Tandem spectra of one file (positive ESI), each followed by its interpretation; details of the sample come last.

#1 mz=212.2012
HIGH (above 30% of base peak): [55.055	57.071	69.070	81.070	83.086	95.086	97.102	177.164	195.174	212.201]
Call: The ion is C13H26NO+. Estimated probability 1.00. Retention 2.6 min.
Peaks:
  212.201: C13H26NO+ (precursor)
  195.174: C13H23O+ (NH3 lost)
  177.164: C13H21+ (H2O + NH3 lost)
  97.102: C7H13+
  95.086: C7H11+
  83.086: C6H11+
  81.070: C6H9+
  69.070: C5H9+
  57.071: C4H9+
  55.055: C4H7+

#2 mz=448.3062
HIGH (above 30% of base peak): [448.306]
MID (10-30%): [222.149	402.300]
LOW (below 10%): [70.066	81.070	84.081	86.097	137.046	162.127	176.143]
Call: The ion is C26H42NO5+. Another ion of the same compound would help confirm this. Estimated probability 0.93. Retention 2.6 min.
Peaks:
  448.306: C26H42NO5+ (precursor)
  402.300: C25H40NO3+ (CH2O2 lost)
  222.149: C13H20NO2+
  176.143: C12H18N+
  162.127: C11H16N+
  137.046: C4H9O5+
  86.097: C5H12N+
  84.081: C5H10N+
  81.070: C6H9+
  70.066: C4H8N+

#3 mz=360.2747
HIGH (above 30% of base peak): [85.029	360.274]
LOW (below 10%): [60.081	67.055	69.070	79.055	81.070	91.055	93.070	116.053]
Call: CAR 12:0;O, C19H37NO5, [M+H]+; acylcarnitine by its class-specific fragments. The places of the oxygens and of any double bond are not determined. Retention 2.6 min.
Peaks:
  360.274: C19H38NO5+ (precursor)
  93.070: C7H9+
  91.055: C7H7+
  85.029: C4H5O2+
  81.070: C6H9+
  79.055: C6H7+
  69.070: C5H9+
  67.055: C5H7+
  60.081: C3H10N+

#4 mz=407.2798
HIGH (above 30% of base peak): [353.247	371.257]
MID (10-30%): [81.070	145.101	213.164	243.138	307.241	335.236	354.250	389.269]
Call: Formula C24H38O5, ion [M+H]+. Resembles 3-alpha-7-beta-12-keto (CC(CCC(=O)O)C1CCC2C3C(O)CC4CC(O)CCC4(C)C3CC(=O)C12C) but not peak for peak; possibly an isomer. Retention 2.6 min.
Peaks:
  389.269: C24H37O4+ (H2O lost)
  371.257: C24H35O3+ (2 H2O lost)
  353.247: C24H33O2+ (3 H2O lost)
  213.164: C16H21+
  145.101: C11H13+
  81.070: C6H9+

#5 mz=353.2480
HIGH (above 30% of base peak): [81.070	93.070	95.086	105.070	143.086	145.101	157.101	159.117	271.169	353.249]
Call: The ion is C24H33O2+. Estimated probability 1.00. Co-elutes with scan 4, which gives this ion as a fragment: possibly formed in the source. Retention 2.7 min.
Peaks:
  353.249: C24H33O2+ (precursor)
  271.169: C18H23O2+ (C6H10 lost)
  159.117: C12H15+
  157.101: C12H13+
  145.101: C11H13+
  143.086: C11H11+
  105.070: C8H9+
  95.086: C7H11+
  93.070: C7H9+
  81.070: C6H9+

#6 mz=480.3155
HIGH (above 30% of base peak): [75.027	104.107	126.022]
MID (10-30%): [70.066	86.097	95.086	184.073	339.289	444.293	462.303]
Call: The ion is C27H46NO4S+. Estimated probability 0.99. Retention 2.7 min.
Peaks:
  462.303: C27H44NO3S+ (H2O lost)
  444.293: C27H42NO2S+ (2 H2O lost)
  339.289: C21H39O3+
  184.073: C9H12O4+•
  126.022: C2H8NO3S+
  104.107: C5H14NO+
  95.086: C7H11+
  86.097: C5H12N+
  75.027: C3H7S+
  70.066: C4H8N+

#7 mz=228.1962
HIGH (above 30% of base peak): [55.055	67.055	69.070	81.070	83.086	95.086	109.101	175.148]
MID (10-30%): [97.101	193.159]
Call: The ion is C13H26NO2+. Estimated probability 0.99. Retention 2.7 min.
Peaks:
  193.159: C13H21O+ (H2O + NH3 lost)
  175.148: C13H19+ (2 H2O + NH3 lost)
  109.101: C8H13+
  97.101: C7H13+
  95.086: C7H11+
  83.086: C6H11+
  81.070: C6H9+
  69.070: C5H9+
  67.055: C5H7+
  55.055: C4H7+

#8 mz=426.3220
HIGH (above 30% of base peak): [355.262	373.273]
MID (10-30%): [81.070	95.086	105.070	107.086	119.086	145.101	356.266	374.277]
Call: C24H40O5, seen as [M+NH4]+. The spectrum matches cholic acid, OC1CCC2(C)C(C1)CC(O)C1C2CC(O)C2(C)C(C(C)CCC(=O)O)CCC12 (MSI level 2). Isomers are not excluded. Retention 2.7 min.
Peaks:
  373.273: C24H37O3+ (2 H2O + NH3 lost)
  355.262: C24H35O2+ (H9NO3 lost)
  145.101: C11H13+
  119.086: C9H11+
  107.086: C8H11+
  105.070: C8H9+
  95.086: C7H11+
  81.070: C6H9+

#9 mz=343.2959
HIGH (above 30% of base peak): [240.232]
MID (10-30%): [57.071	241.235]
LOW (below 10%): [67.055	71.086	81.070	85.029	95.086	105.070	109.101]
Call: C19H38N2O3, [M+H]+: Lauramidopropyl betaine or an isomer (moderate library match). CCCCCCCCCCCC(=O)NCCC[N+](C)(C)CC(=O)[O-] Branching and double-bond position are not determined by this spectrum. Retention 2.7 min.
Peaks:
  240.232: C15H30NO+
  109.101: C8H13+
  95.086: C7H11+
  81.070: C6H9+
  71.086: C5H11+
  67.055: C5H7+
  57.071: C4H9+

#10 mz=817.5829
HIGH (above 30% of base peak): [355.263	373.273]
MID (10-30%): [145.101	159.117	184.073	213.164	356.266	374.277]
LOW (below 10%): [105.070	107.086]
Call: The ion is C48H81O10+. Estimated probability 1.00. Retention 2.7 min.
Structure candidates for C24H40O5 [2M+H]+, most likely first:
  Muricholic acid, CC(CCC(=O)O)C1CCC2C3C(O)C(O)C4CC(O)CCC4(C)C3CCC12C 30%
  none of these 70%
Peaks:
  373.273: C24H37O3+
  355.263: C24H35O2+
  213.164: C16H21+
  184.073: C9H12O4+•
  159.117: C12H15+
  145.101: C11H13+
  107.086: C8H11+
  105.070: C8H9+

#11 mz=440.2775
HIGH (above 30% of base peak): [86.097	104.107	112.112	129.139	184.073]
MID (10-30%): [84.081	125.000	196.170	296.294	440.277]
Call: Level 3: LPC 12:0 | C20H42NO7P | [M+H]+. Branching and the place of the chain on the backbone are not determined. Retention 2.7 min.
Peaks:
  440.277: C20H43NO7P+ (precursor)
  296.294: C19H38NO+
  196.170: C12H22NO+
  184.073: C5H15NO4P+
  125.000: C2H6O4P+
  112.112: C7H14N+
  104.107: C5H14NO+
  86.097: C5H12N+
  84.081: C5H10N+

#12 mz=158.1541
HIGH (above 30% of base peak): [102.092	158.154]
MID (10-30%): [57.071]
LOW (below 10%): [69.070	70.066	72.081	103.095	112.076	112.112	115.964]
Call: C9H20NO+; most likely C9H19NO as [M+H]+. No structure assigned. Estimated probability 0.94. Retention 2.7 min.
Peaks:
  158.154: C9H20NO+ (precursor)
  112.112: C7H14N+ (C2H6O lost)
  102.092: C5H12NO+ (C4H8 lost)
  72.081: C4H10N+ (C5H10O lost)
  70.066: C4H8N+ (C5H12O lost)
  69.070: C5H9+ (C4H11NO lost)
  57.071: C4H9+

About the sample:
Species: Mus musculus
Acquired on: Q Exactive Plus
Time: 10 days of treatment
Health: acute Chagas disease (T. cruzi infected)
Intestine segment position: C
Material: large intestine tissue
Treatment: benznidazole
Dataset: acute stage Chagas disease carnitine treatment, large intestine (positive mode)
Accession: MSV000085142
